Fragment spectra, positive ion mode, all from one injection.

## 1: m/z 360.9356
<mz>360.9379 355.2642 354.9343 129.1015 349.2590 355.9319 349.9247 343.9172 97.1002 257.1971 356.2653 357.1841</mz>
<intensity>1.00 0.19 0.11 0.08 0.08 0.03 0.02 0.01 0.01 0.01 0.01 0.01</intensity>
Not annotated. Observed at 326 s.

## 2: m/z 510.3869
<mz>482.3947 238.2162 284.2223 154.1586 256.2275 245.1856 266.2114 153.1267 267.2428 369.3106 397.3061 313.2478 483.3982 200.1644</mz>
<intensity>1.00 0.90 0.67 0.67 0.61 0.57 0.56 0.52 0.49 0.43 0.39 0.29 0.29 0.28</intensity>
C28H52N3O5+; most likely C28H51N3O5 as [M+H]+. No structure assigned. Class: Peptidomimetics. Observed at 701 s.
Assigned peaks: 153.1267 C10H17O+; 154.1586 C10H20N+; 200.1644 C11H22NO2+; 238.2162 C15H28NO+; 256.2275 C15H30NO2+; 266.2114 C16H28NO2+; 267.2428 C16H31N2O+; 284.2223 C16H30NO3+; 313.2478 C17H33N2O3+; 482.3947 C27H52N3O4+

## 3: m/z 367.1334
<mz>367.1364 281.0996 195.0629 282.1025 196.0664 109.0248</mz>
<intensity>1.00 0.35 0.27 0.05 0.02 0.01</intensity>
Ion formula C16H24NaO8+; adduct and structure open. Observed at 447 s.
Assigned peaks: 109.0248 C4H6NaO2+; 367.1364 C16H24NaO8+ precursor

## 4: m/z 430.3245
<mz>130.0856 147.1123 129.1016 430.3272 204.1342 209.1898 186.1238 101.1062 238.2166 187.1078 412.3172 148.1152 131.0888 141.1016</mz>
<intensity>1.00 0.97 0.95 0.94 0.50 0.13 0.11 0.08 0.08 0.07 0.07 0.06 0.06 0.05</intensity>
C22H44N3O5+; most likely C22H43N3O5 as [M+H]+. No structure assigned. Class: Polypeptides. Observed at 480 s.
Ranked candidates for C22H43N3O5 [M+H]+: CCCCCCCCCCCC(O)CC(=O)NCC(=O)NC(CCCCN)C(=O)O (in silico) (22%); none of these (78%)
Assigned peaks: 101.1062 C5H13N2+; 130.0856 C6H12NO2+; 141.1016 C7H13N2O+; 147.1123 C6H15N2O2+; 186.1238 C8H16N3O2+; 187.1078 C8H15N2O3+; 204.1342 C8H18N3O3+; 209.1898 C14H25O+; 238.2166 C15H28NO+; 412.3172 C22H42N3O4+; 430.3272 C22H44N3O5+ precursor

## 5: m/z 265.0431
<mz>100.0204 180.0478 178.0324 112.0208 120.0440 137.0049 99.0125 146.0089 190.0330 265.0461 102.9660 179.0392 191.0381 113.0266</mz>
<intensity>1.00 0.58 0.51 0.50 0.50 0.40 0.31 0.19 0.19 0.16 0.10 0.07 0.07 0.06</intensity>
C12H13N2OS2+; most likely C12H12N2OS2 as [M+H]+. No structure assigned. Observed at 488 s.
Ranked candidates for C12H12N2OS2 [M+H]+: Oc1ccccc1C1=NC(C2N=CCS2)CS1 (in silico) (15%); none of these (85%)
Assigned peaks: 100.0204 C4H6NS+; 102.9660 C3H3S2+; 112.0208 C5H6NS+; 120.0440 C7H6NO+; 137.0049 C7H5OS+; 146.0089 C5H8NS2+; 180.0478 C9H10NOS+; 265.0461 C12H13N2OS2+ precursor

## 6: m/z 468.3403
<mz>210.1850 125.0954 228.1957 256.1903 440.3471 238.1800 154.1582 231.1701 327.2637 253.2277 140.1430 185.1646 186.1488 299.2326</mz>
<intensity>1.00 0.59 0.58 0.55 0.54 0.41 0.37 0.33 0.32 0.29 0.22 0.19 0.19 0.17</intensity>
Putatively Xefoampeptide D (C25H45N3O5, [M+H]+): CCCCC1CC(=O)NC(CC(C)C)C(=O)NC(CC(C)C)C(=O)NC(C(C)(C)C)C(=O)O1 Isomers are not excluded. Belongs to Organic acids and derivatives > Peptidomimetics. Observed at 610 s.
Assigned peaks: 125.0954 C8H13O+; 140.1430 C9H18N+; 154.1582 C10H20N+; 185.1646 C10H21N2O+; 186.1488 C10H20NO2+; 210.1850 C13H24NO+; 228.1957 C13H26NO2+; 231.1701 C11H23N2O3+; 238.1800 C14H24NO2+; 253.2277 C15H29N2O+; 256.1903 C14H26NO3+; 299.2326 C16H31N2O3+; 440.3471 C24H46N3O4+

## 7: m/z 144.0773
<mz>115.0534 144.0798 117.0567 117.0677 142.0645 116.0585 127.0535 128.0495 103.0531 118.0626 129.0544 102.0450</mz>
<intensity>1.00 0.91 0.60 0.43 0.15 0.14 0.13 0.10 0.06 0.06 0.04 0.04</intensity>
Ion formula C10H10N+; adduct and structure open. Observed at 125 s.
Assigned peaks: 103.0531 C8H7+; 115.0534 C9H7+; 117.0677 C9H9+; 127.0535 C10H7+; 128.0495 C9H6N+

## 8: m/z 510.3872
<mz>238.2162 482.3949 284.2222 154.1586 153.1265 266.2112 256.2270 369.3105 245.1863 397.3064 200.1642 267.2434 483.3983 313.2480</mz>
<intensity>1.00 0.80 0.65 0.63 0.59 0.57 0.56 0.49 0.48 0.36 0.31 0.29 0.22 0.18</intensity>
C28H52N3O5+; most likely C28H51N3O5 as [M+H]+. No structure assigned. Class: Peptidomimetics. Observed at 694 s.
Assigned peaks: 153.1265 C10H17O+; 154.1586 C10H20N+; 200.1642 C11H22NO2+; 238.2162 C15H28NO+; 256.2270 C15H30NO2+; 266.2112 C16H28NO2+; 267.2434 C16H31N2O+; 284.2222 C16H30NO3+; 313.2480 C17H33N2O3+; 482.3949 C27H52N3O4+

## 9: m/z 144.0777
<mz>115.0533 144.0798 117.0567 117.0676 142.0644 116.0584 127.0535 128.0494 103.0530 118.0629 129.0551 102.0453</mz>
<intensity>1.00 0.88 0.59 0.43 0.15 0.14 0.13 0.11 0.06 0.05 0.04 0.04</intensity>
Ion formula C10H10N+; adduct and structure open. Observed at 122 s.
Assigned peaks: 103.0530 C8H7+; 115.0533 C9H7+; 117.0676 C9H9+; 127.0535 C10H7+; 128.0494 C9H6N+

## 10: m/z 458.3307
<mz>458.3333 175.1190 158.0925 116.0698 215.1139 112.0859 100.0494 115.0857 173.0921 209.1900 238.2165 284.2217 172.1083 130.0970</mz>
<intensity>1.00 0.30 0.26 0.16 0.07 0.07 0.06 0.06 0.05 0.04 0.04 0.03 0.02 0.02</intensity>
C22H44N5O5+; most likely C22H43N5O5 as [M+H]+. No structure assigned. Class: Carboxylic acids and derivatives. Observed at 487 s.
Ranked candidates for C22H43N5O5 [M+H]+: CCCCCCCCCCCC(O)CC(=O)NCC(=O)NC(CCCNC(=N)N)C(=O)O (in silico) (12%); CCCCCCCCCCCC(O)CC(=O)NC(=N)NCC(=O)NC(CCCN)C(=O)O (in silico) (3%); none of these (85%)
Assigned peaks: 100.0494 C3H6N3O+; 112.0859 C5H10N3+; 115.0857 C5H11N2O+; 116.0698 C5H10NO2+; 130.0970 C5H12N3O+; 158.0925 C6H12N3O2+; 173.0921 C7H13N2O3+; 175.1190 C6H15N4O2+; 209.1900 C14H25O+; 215.1139 C8H15N4O3+; 238.2165 C15H28NO+; 284.2217 C16H30NO3+; 458.3333 C22H44N5O5+ precursor

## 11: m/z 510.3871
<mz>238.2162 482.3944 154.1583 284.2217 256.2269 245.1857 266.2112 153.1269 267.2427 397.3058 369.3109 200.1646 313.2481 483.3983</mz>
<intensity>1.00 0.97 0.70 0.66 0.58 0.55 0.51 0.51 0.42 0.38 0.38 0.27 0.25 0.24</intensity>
C28H52N3O5+; most likely C28H51N3O5 as [M+H]+. No structure assigned. Class: Peptidomimetics. Observed at 699 s.
Assigned peaks: 153.1269 C10H17O+; 154.1583 C10H20N+; 200.1646 C11H22NO2+; 238.2162 C15H28NO+; 256.2269 C15H30NO2+; 266.2112 C16H28NO2+; 267.2427 C16H31N2O+; 284.2217 C16H30NO3+; 313.2481 C17H33N2O3+; 482.3944 C27H52N3O4+

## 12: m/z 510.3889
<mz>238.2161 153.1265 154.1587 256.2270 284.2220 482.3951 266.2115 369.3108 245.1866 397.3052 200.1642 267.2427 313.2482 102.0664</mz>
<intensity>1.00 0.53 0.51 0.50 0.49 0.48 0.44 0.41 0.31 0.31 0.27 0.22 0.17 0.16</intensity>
C28H52N3O5+; most likely C28H51N3O5 as [M+H]+. No structure assigned. Class: Peptidomimetics. Observed at 694 s.
Assigned peaks: 102.0664 C3H8N3O+; 153.1265 C10H17O+; 154.1587 C10H20N+; 200.1642 C11H22NO2+; 238.2161 C15H28NO+; 256.2270 C15H30NO2+; 266.2115 C16H28NO2+; 267.2427 C16H31N2O+; 284.2220 C16H30NO3+; 313.2482 C17H33N2O3+; 482.3951 C27H52N3O4+

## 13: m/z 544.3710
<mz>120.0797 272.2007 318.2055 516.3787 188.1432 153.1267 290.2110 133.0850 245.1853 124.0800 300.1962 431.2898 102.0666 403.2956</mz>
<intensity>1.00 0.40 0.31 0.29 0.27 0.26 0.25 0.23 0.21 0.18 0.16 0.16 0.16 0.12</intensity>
C31H50N3O5+; most likely C31H49N3O5 as [M+H]+. No structure assigned. Class: Peptidomimetics. Observed at 692 s.
Assigned peaks: 102.0666 C3H8N3O+; 120.0797 C8H10N+; 153.1267 C10H17O+; 188.1432 C13H18N+; 245.1853 C12H25N2O3+; 272.2007 C18H26NO+; 290.2110 C18H28NO2+; 300.1962 C19H26NO2+; 318.2055 C19H28NO3+; 516.3787 C30H50N3O4+

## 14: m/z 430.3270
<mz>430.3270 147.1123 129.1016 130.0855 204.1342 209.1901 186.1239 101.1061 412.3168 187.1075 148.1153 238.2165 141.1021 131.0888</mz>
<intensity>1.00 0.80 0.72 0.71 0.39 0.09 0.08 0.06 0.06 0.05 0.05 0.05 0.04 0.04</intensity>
C22H44N3O5+; most likely C22H43N3O5 as [M+H]+. No structure assigned. Class: Polypeptides. Observed at 484 s.
Ranked candidates for C22H43N3O5 [M+H]+: CCCCCCCCCCCC(O)CC(=O)NCC(=O)NC(CCCCN)C(=O)O (in silico) (22%); none of these (78%)
Assigned peaks: 101.1061 C5H13N2+; 130.0855 C6H12NO2+; 141.1021 C7H13N2O+; 147.1123 C6H15N2O2+; 187.1075 C8H15N2O3+; 204.1342 C8H18N3O3+; 209.1901 C14H25O+; 238.2165 C15H28NO+; 412.3168 C22H42N3O4+; 430.3270 C22H44N3O5+ precursor

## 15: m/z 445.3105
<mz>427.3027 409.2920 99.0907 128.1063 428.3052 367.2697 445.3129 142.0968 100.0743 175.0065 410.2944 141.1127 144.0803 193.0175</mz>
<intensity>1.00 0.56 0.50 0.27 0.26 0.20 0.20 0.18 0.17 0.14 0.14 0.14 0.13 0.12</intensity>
Ion formula C20H41N6O5+; adduct and structure open. Another ion of the same compound would help confirm this. Observed at 294 s.
Assigned peaks: 99.0907 C5H11N2+; 100.0743 C5H10NO+; 128.1063 C7H14NO+; 141.1127 C6H13N4+; 142.0968 C6H12N3O+; 367.2697 C19H35N4O3+; 409.2920 C20H37N6O3+; 427.3027 C20H39N6O4+; 445.3129 C20H41N6O5+ precursor

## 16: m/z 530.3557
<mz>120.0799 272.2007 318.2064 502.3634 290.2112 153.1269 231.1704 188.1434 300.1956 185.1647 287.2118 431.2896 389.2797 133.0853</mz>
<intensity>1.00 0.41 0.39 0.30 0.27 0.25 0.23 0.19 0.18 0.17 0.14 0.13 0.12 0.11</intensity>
C30H48N3O5+; most likely C30H47N3O5 as [M+H]+. No structure assigned. Class: Peptidomimetics. Observed at 667 s.
Assigned peaks: 120.0799 C8H10N+; 153.1269 C10H17O+; 185.1647 C10H21N2O+; 188.1434 C13H18N+; 272.2007 C18H26NO+; 287.2118 C18H27N2O+; 290.2112 C18H28NO2+; 300.1956 C19H26NO2+; 318.2064 C19H28NO3+; 431.2896 C25H39N2O4+; 502.3634 C29H48N3O4+

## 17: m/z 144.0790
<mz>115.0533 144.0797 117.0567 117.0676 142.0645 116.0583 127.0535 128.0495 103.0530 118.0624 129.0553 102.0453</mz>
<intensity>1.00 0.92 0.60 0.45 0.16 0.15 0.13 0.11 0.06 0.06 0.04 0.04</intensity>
Ion formula C10H10N+; adduct and structure open. Class: Indoles and derivatives. Observed at 126 s.
Assigned peaks: 103.0530 C8H7+; 115.0533 C9H7+; 117.0676 C9H9+; 127.0535 C10H7+; 128.0495 C9H6N+

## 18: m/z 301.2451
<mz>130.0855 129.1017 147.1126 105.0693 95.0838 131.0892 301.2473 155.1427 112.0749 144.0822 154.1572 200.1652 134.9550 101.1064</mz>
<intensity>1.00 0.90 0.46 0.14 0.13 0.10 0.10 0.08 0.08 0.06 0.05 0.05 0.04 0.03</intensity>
Ion formula C16H33N2O3+; adduct and structure open. Class: Carboxylic acids and derivatives. Observed at 410 s.
Assigned peaks: 95.0838 C7H11+; 105.0693 C8H9+; 112.0749 C6H10NO+; 130.0855 C6H12NO2+; 147.1126 C6H15N2O2+; 154.1572 C10H20N+; 155.1427 C10H19O+; 200.1652 C11H22NO2+; 301.2473 C16H33N2O3+ precursor

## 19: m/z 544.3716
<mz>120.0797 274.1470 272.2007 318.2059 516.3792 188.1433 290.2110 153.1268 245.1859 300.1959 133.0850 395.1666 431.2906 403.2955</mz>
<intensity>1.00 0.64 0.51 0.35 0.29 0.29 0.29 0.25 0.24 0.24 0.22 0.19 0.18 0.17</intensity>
C31H50N3O5+; most likely C31H49N3O5 as [M+H]+. No structure assigned. Class: Peptidomimetics. Observed at 695 s.
Assigned peaks: 120.0797 C8H10N+; 153.1268 C10H17O+; 188.1433 C13H18N+; 272.2007 C18H26NO+; 290.2110 C18H28NO2+; 300.1959 C19H26NO2+; 318.2059 C19H28NO3+; 516.3792 C30H50N3O4+

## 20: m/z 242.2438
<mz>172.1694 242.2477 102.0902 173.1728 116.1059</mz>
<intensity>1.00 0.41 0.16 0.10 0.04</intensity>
C15H32NO+; most likely C15H31NO as [M+H]+. No structure assigned. Class: Fatty Acyls. Observed at 647 s.
Ranked candidates for C15H31NO [M+H]+: N-pentyldecanamide, CCCCCCCCCC(=O)NCCCCC (12%); N-(3-methylbutyl)decanamide, CCCCCCCCCC(=O)NCCC(C)C (8%); CCCCCCCCCC(=O)NCC(C)CC (in silico) (6%); 8-methyl-N-pentylnonanamide, CCCCCNC(=O)CCCCCCC(C)C (4%); none of these (70%)
Assigned peaks: 102.0902 C5H12NO+; 172.1694 C10H22NO+; 242.2477 C15H32NO+ precursor

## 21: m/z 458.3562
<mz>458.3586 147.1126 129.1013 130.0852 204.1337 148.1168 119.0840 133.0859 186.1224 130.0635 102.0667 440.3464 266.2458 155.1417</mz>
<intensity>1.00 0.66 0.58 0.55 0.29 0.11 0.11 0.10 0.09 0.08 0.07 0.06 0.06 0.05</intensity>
C24H48N3O5+; most likely C24H47N3O5 as [M+H]+. No structure assigned. Observed at 541 s.
Ranked candidates for C24H47N3O5 [M+H]+: CCCCCCCCCCCCCC(O)CC(=O)NCC(=O)NC(CCCCN)C(=O)O (in silico) (20%); none of these (80%)
Assigned peaks: 102.0667 C3H8N3O+; 119.0840 C9H11+; 130.0635 C9H8N+; 130.0852 C6H12NO2+; 147.1126 C6H15N2O2+; 155.1417 C10H19O+; 186.1224 C8H16N3O2+; 204.1337 C8H18N3O3+; 266.2458 C17H32NO+; 440.3464 C24H46N3O4+; 458.3586 C24H48N3O5+ precursor

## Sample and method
Sample origin: Photorhabdus or Xenorhabdus
Mass spectrometer: impact
Preparation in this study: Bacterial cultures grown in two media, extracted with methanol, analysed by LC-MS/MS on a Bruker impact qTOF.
Material: bacterial culture extract
Method: Bruker impact qTOF LC-MS/MS
Extract: methanol
Study: PhotoXeno Thai screen
MassIVE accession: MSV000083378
